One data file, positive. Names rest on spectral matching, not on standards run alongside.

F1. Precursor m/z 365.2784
60.0439	10	C2H6NO+
93.0701	7	C7H9+
96.0807	5	C6H10N+
98.0596	100	C5H8NO+
100.0754	28	C5H10NO+
109.1015	16	C8H13+
121.1001	6	C9H13+
122.0723	7
123.1160	5	C9H15+
137.0952	24	C9H13O+
138.1265	5	C9H16N+
139.1105	7	C9H15O+
154.1219	82	C9H16NO+
156.1376	10	C9H18NO+
186.1483	8	C10H20NO2+
196.1330	16	C11H18NO2+
210.1474	6	C12H20NO2+
214.1425	10	C11H20NO3+
223.1425	10	C12H19N2O2+
347.2718	5	C21H35N2O2+ (H2O lost)
349.2467	4	C20H33N2O3+ (CH4 lost)
Call: Best ion formula, uncertain: C21H37N2O3+. RT = 521 s

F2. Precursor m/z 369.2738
72.0806	4	C4H10N+
100.0753	100	C5H10NO+
109.1007	20	C8H13+
111.1162	8	C8H15+
139.1112	47	C9H15O+
156.1378	56	C9H18NO+
157.1407	4
186.1481	7	C10H20NO2+
196.1321	23	C11H18NO2+
214.1428	16	C11H20NO3+
225.1585	19	C12H21N2O2+
351.2630	24	C20H35N2O3+ (H2O lost)
352.2667	4
Call: Composition C20H37N2O4+; not identified further. RT = 521 s

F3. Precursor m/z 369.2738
60.0438	5	C2H6NO+
72.0803	5	C4H10N+
81.0695	5	C6H9+
86.0596	22	C4H8NO+
98.0599	4	C5H8NO+
100.0751	100	C5H10NO+
109.1005	14	C8H13+
111.1165	7	C8H15+
125.0951	10	C8H13O+
139.1109	50	C9H15O+
142.1218	13	C8H16NO+
156.1375	60	C9H18NO+
186.1479	7	C10H20NO2+
196.1323	20	C11H18NO2+
210.1474	5	C12H20NO2+
211.1436	4	C11H19N2O2+
214.1426	13	C11H20NO3+
225.1586	16	C12H21N2O2+
351.2624	20	C20H35N2O3+ (H2O lost)
Call: Composition C20H37N2O4+; not identified further. RT = 522 s

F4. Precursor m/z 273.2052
55.0543	15	C4H7+
67.0538	22	C5H7+
69.0695	8	C5H9+
79.0539	28	C6H7+
81.0695	66	C6H9+
83.0845	10	C6H11+
91.0538	15	C7H7+
93.0692	26	C7H9+
95.0853	85	C7H11+
97.1008	11	C7H13+
99.0432	7	C5H7O2+
105.0698	13	C8H9+
107.0852	29	C8H11+
109.1011	39	C8H13+
119.0848	10	C9H11+
121.1005	20	C9H13+
123.0796	13	C8H11O+
123.1167	17	C9H15+
129.0535	8	C6H9O3+
135.1157	9	C10H15+
137.0960	7	C9H13O+
141.0913	37	C8H13O2+
145.1003	7	C11H13+
149.0960	7	C10H13O+
155.1060	20	C9H15O2+
157.0854	28	C8H13O3+
167.1062	62
171.1006	75	C9H15O3+
175.1466	8	C13H19+ (C2H10O4 lost)
181.1214	85
185.1167	76	C10H17O3+ (C5H12O lost)
195.1374	24	C12H19O2+ (C3H10O2 lost)
199.1328	44	C11H19O3+ (C4H10O lost)
237.1842	100	C15H25O2+ (2 H2O lost)
238.1867	16
255.1949	12	C15H27O3+ (H2O lost)
Call: Likely formula C15H28O4 ([M+H]+, ion C15H29O4+). RT = 523 s

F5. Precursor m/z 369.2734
60.0447	5	C2H6NO+
72.0810	5	C4H10N+
81.0697	9	C6H9+
82.0655	5	C5H8N+
86.0601	50	C4H8NO+
100.0754	100	C5H10NO+
111.1171	8	C8H15+
123.1167	7	C9H15+
125.0959	28	C8H13O+
139.1116	49	C9H15O+
142.1225	31	C8H16NO+
156.1380	55	C9H18NO+
186.1483	7	C10H20NO2+
196.1327	21	C11H18NO2+
210.1480	12	C12H20NO2+
211.1442	11	C11H19N2O2+
214.1436	14	C11H20NO3+
225.1597	16	C12H21N2O2+
228.1595	7	C12H22NO3+
229.1555	4	C11H21N2O3+
243.1702	4	C12H23N2O3+
351.2632	28	C20H35N2O3+ (H2O lost)
352.2658	6
Call: Composition C20H37N2O4+; not identified further. RT = 523 s

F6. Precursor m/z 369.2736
60.0444	4	C2H6NO+
72.0807	5	C4H10N+
81.0701	6	C6H9+
82.0654	5	C5H8N+
86.0598	28	C4H8NO+
100.0754	100	C5H10NO+
111.1161	7	C8H15+
123.1165	5	C9H15+
125.0957	15	C8H13O+
139.1114	47	C9H15O+
142.1223	20	C8H16NO+
156.1379	54	C9H18NO+
186.1482	9	C10H20NO2+
196.1324	23	C11H18NO2+
210.1478	6	C12H20NO2+
211.1443	7	C11H19N2O2+
214.1430	14	C11H20NO3+
225.1588	18	C12H21N2O2+
228.1589	4	C12H22NO3+
351.2634	25	C20H35N2O3+ (H2O lost)
352.2661	4
Call: Composition C20H37N2O4+; not identified further. RT = 524 s

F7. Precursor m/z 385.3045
60.0439	5	C2H6NO+
81.0693	18	C6H9+
84.0804	14	C5H10N+
95.0848	6	C7H11+
102.0907	80	C5H12NO+
109.1007	6	C8H13+
116.1064	22	C6H14NO+
123.1161	30	C9H15+
140.1434	5	C9H18N+
141.1254	4
153.1011	7	C8H13N2O+
158.1530	6	C9H20NO+
172.1324	4	C9H18NO2+
196.1330	7	C11H18NO2+
209.1638	6	C12H21N2O+
210.1480	20	C12H20NO2+
227.1734	6	C12H23N2O2+
228.1583	5	C12H22NO3+
349.2828	100	C21H37N2O2+ (2 H2O lost)
350.2862	17
367.2933	38	C21H39N2O3+ (H2O lost)
368.2960	7
Call: Composition C21H41N2O4+; not identified further. RT = 525 s

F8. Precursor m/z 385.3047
81.0695	19	C6H9+
84.0803	8	C5H10N+
102.0906	76	C5H12NO+
123.1161	38	C9H15+
140.1421	7	C9H18N+
141.1260	5	C9H17O+
153.1011	9	C8H13N2O+
158.1532	7	C9H20NO+
209.1634	8	C12H21N2O+
210.1475	32	C12H20NO2+
227.1739	11	C12H23N2O2+
228.1577	14	C12H22NO3+
349.2827	100	C21H37N2O2+ (2 H2O lost)
350.2862	21
367.2933	48	C21H39N2O3+ (H2O lost)
368.2966	9
385.3035	6	precursor
Call: Composition C21H41N2O4+; not identified further. Likely class: Carboxylic acids and derivatives. RT = 526 s

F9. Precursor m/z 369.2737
60.0446	13	C2H6NO+
72.0803	4	C4H10N+
81.0695	16	C6H9+
86.0597	100	C4H8NO+
87.0552	6	C3H7N2O+
97.1014	6	C7H13+
100.0751	91	C5H10NO+
111.1161	5	C8H15+
123.1166	14	C9H15+
125.0951	49	C8H13O+
139.1108	28	C9H15O+
142.1221	62	C8H16NO+
156.1379	40	C9H18NO+
196.1324	14	C11H18NO2+
200.1636	6	C11H22NO2+
210.1482	14	C12H20NO2+
211.1433	16	C11H19N2O2+
214.1428	6	C11H20NO3+
225.1588	10	C12H21N2O2+
228.1579	12	C12H22NO3+
350.2877	7
351.2625	21	C20H35N2O3+ (H2O lost)
Call: Composition C20H37N2O4+; not identified further. RT = 526 s

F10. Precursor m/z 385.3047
81.0695	16	C6H9+
84.0808	8	C5H10N+
102.0909	82	C5H12NO+
123.1167	33	C9H15+
140.1431	6	C9H18N+
141.1273	4	C9H17O+
153.1021	7	C8H13N2O+
158.1532	8	C9H20NO+
209.1644	10	C12H21N2O+
210.1482	29	C12H20NO2+
227.1749	10	C12H23N2O2+
228.1588	11	C12H22NO3+
349.2837	100	C21H37N2O2+ (2 H2O lost)
350.2873	19
367.2941	45	C21H39N2O3+ (H2O lost)
368.2975	10
385.3050	5	precursor
Call: Composition C21H41N2O4+; not identified further. RT = 527 s

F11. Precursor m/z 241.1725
55.0541	9	C4H7+
59.9895	3	CH2NS+
77.0159	9
83.0848	30	C6H11+ (*C1CCCCC1)
100.1114	67	C6H14N+ (*NC1CCCCC1)
142.0685	3	C7H12NS+ (*C(=S)NC1CCCCC1)
159.0941	15	C7H15N2S+ (*NC(=S)NC1CCCCC1)
241.1718	100	precursor
Call: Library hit: N,N'-Dicyclohexylthiourea; C13H24N2S; [M+H]+; C1CCCC(NC(=S)NC2CCCCC2)C1. RT = 527 s

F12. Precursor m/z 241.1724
55.0540	7	C4H7+
77.0166	7
83.0855	24	C6H11+ (*C1CCCCC1)
100.1119	88	C6H14N+ (*NC1CCCCC1)
101.1161	6
102.0889	5
159.0952	8	C7H15N2S+ (*NC(=S)NC1CCCCC1)
241.1723	100	precursor
Call: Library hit: N,N'-Dicyclohexylthiourea; C13H24N2S; [M+H]+; S=C(NC1CCCCC1)NC1CCCCC1. RT = 529 s

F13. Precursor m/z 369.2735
60.0449	5	C2H6NO+
69.0698	6	C5H9+
81.0696	5	C6H9+
86.0591	7	C4H8NO+
95.0858	6	C7H11+
100.0751	15	C5H10NO+
109.1004	7	C8H13+
111.1158	11	C8H15+
123.1179	7	C9H15+
139.1130	15	C9H15O+
144.1373	100	C8H18NO+
145.1420	9
156.1367	22	C9H18NO+
158.1531	39	C9H20NO+
172.1665	4
196.1328	4	C11H18NO2+
198.1476	18	C11H20NO2+
226.1435	15	C12H20NO3+
351.2654	6	C20H35N2O3+ (H2O lost)
Call: Best ion formula, uncertain: C20H37N2O4+. RT = 529 s

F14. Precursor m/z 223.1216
115.0530	5	C9H7+
141.0685	14	C11H9+ (C4H6N2 lost)
167.0720	52
168.0798	48	C12H10N+ (C3H5N lost)
180.0804	9	C13H10N+ (C2H5N lost)
182.0947	7	C13H12N+ (C2H3N lost)
183.1035	100
184.1063	8
196.1111	29	C14H14N+ (HCN lost)
223.1212	5	precursor
Call: Likely formula C15H14N2 ([M+H]+, ion C15H15N2+). RT = 531 s

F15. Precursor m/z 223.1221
115.0540	6	C9H7+
141.0706	9	C11H9+ (C4H6N2 lost)
154.0646	4	C11H8N+ (C4H7N lost)
167.0721	57
168.0803	54	C12H10N+ (C3H5N lost)
169.0774	9
180.0795	14	C13H10N+ (C2H5N lost)
181.0883	11
183.1036	100
184.1084	8
196.1109	29	C14H14N+ (HCN lost)
Call: Likely formula C15H14N2 ([M+H]+, ion C15H15N2+). RT = 532 s

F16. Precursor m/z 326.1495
81.0582	6
98.0949	5	C6H12N+
114.0364	7
140.0488	9	C10H6N+
141.0530	4
167.0601	100	C11H7N2+
168.0607	5
185.0701	65	C11H9N2O+
213.0629	8
243.1887	5
280.1430	96	C17H18N3O+ (CH2O2 lost)
281.1455	10
326.1501	21	precursor
Call: Likely formula C18H19N3O3 ([M+H]+, ion C18H20N3O3+). RT = 535 s.
Structure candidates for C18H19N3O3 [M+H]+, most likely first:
  CCC(C)C(NC(=O)c1cc2c(cn1)[nH]c1ccccc12)C(=O)O 0.12
  CCC(C)C(NC(=O)c1nccc2c1[nH]c1ccccc12)C(=O)O (in silico) 0.09
  CC(C)CC(NC(=O)c1cc2c(cn1)[nH]c1ccccc12)C(=O)O 0.05
  not listed 0.74

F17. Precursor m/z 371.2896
81.0698	4	C6H9+
123.1166	4	C9H15+
144.1379	100	C8H18NO+
145.1410	9
158.1536	27	C9H20NO+
200.1635	4	C11H22NO2+
228.1586	7	C12H22NO3+
231.1691	6	C11H23N2O3+
353.2787	12	C20H37N2O3+ (H2O lost)
Call: Composition C20H39N2O4+; not identified further. Likely class: Carboxylic acids and derivatives. RT = 536 s

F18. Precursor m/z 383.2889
81.0697	5	C6H9+
86.0963	5	C5H12N+
96.0811	5	C6H10N+
97.0642	8	C6H9O+
98.0594	12	C5H8NO+
100.0752	9	C5H10NO+
109.1006	19	C8H13+
114.0908	100	C6H12NO+
115.0943	6
139.1116	4	C9H15O+
153.1266	42	C10H17O+
154.1223	8	C9H16NO+
155.1252	4
156.1373	4	C9H18NO+
170.1529	50	C10H20NO+
171.1564	4
196.1325	14	C11H18NO2+
214.1431	10	C11H20NO3+
239.1752	12	C13H23N2O2+
365.2784	13	C21H37N2O3+ (H2O lost)
Call: Best ion formula, uncertain: C21H39N2O4+. RT = 537 s

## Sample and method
Organism: Streptomyces coelicolor
Mass spectrometer: ESI-qQTOF Impact II
Medium: A1 medium
Strain: M1146-epn/tmc
Genotype: heterologous expression of epn/tmc cluster
Method: positive mode LC-MS/MS
Extract: ethyl acetate crude extract
Study: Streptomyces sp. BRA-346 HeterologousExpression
Tags: Marine Bacteria, Heterologous Expression, Epoxyketone peptides, Proteasome inhibitors, Metabolomics, NP3_MS_Workflow
